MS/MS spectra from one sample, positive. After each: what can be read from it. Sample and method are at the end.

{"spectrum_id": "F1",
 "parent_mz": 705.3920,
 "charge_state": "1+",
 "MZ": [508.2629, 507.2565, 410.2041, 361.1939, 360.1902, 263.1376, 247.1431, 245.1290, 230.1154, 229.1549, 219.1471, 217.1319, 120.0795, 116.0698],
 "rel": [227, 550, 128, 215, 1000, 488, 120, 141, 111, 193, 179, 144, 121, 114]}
C38H53N6O7+; most likely C38H52N6O7 as [M+H]+. No structure assigned. Estimated probability 0.97. Elutes at 4.2 min.
Peaks: 116.0698: C5H10NO2+; 120.0795: C8H10N+; 229.1549: C11H21N2O3+; 245.1290: C14H17N2O2+

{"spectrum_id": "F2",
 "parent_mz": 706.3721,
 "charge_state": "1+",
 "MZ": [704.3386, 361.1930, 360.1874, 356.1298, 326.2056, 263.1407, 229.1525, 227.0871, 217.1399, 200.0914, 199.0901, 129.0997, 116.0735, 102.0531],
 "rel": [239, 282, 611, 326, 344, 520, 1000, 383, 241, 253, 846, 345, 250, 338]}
Level 4: C42H48FN5O4 | [M+H]+. Elutes at 4.4 min.
Peaks: 217.1399: C15H18F+; 229.1525: C11H21N2O3+

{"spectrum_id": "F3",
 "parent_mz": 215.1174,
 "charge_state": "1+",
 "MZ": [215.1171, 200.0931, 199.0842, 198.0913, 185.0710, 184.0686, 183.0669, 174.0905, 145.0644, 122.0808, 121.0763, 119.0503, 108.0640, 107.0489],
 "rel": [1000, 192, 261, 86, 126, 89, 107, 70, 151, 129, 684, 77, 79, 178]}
C13H15N2O+; most likely C13H14N2O as [M+H]+. No structure assigned. Estimated probability 0.90. Elutes at 3.8 min.
Peaks: 107.0489: C7H7O+; 119.0503: C8H7O+; 121.0763: C7H9N2+; 145.0644: C10H9O+; 174.0905: C11H12NO+; 185.0710: C11H9N2O+; 198.0913: C13H12NO+; 215.1171: C13H15N2O+ (precursor)

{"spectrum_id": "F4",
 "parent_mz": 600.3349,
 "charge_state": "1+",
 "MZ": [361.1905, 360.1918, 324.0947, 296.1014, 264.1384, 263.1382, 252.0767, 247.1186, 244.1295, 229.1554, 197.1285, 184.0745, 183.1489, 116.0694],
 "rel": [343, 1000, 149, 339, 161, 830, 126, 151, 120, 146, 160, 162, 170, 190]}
C31H46N5O7+; most likely C31H45N5O7 as [M+H]+. No structure assigned. Estimated probability 0.92. Elutes at 4.2 min.
Peaks: 183.1489: C10H19N2O+; 197.1285: C10H17N2O2+; 229.1554: C11H21N2O3+; 244.1295: C10H18N3O4+; 252.0767: C14H10N3O2+; 264.1384: C18H18NO+

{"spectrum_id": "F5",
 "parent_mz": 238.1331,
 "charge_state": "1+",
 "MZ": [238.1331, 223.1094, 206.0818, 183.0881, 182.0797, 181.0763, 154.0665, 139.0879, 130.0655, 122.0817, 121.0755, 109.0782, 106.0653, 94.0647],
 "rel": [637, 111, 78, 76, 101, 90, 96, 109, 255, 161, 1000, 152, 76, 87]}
C15H16N3+; most likely C15H15N3 as [M+H]+. No structure assigned. Estimated probability 0.93. Elutes at 4.7 min.
Peaks: 94.0647: C6H8N+; 106.0653: C7H8N+; 121.0755: C7H9N2+; 130.0655: C9H8N+; 154.0665: C11H8N+; 181.0763: C12H9N2+; 238.1331: C15H16N3+ (precursor)

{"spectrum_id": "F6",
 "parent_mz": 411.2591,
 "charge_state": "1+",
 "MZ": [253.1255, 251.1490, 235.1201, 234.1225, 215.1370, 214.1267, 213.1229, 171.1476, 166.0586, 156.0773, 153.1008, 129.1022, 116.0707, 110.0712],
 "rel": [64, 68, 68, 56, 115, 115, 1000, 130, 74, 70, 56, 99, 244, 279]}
C20H35N4O5+; most likely C20H34N4O5 as [M+H]+. No structure assigned. Class: Polypeptides. Estimated probability 0.97. Elutes at 2.5 min.
Ranked candidates for C20H34N4O5 [M+H]+: CC(C)C(N)C(=O)NC(C(=O)N1CCCC1C(=O)N1CCCC1C(=O)O)C(C)C (45%); other (55%)
Peaks: 110.0712: C5H8N3+; 116.0707: C5H10NO2+; 129.1022: C6H13N2O+; 153.1008: C8H13N2O+; 156.0773: C6H10N3O2+; 171.1476: C9H19N2O+; 213.1229: C10H17N2O3+; 215.1370: C10H19N2O3+; 234.1225: C12H16N3O2+; 235.1201: C11H15N4O2+; 251.1490: C12H19N4O2+; 253.1255: C17H17O2+

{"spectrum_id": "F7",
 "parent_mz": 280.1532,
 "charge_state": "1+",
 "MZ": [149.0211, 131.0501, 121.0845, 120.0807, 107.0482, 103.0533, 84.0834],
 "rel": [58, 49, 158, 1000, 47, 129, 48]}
Composition C15H22NO4+; not identified further. Class: Carboxylic acids and derivatives. Estimated probability 1.00. Elutes at 4.5 min.
Peaks: 103.0533: C8H7+; 107.0482: C7H7O+; 120.0807: C8H10N+; 131.0501: C9H7O+

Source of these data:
Source given for the study: environmental samples
Instrument: maXis
Preparation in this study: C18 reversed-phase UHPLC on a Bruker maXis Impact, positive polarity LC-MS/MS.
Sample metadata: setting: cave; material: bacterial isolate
Project: Cave Bacteria Metabolic Profiling
Repository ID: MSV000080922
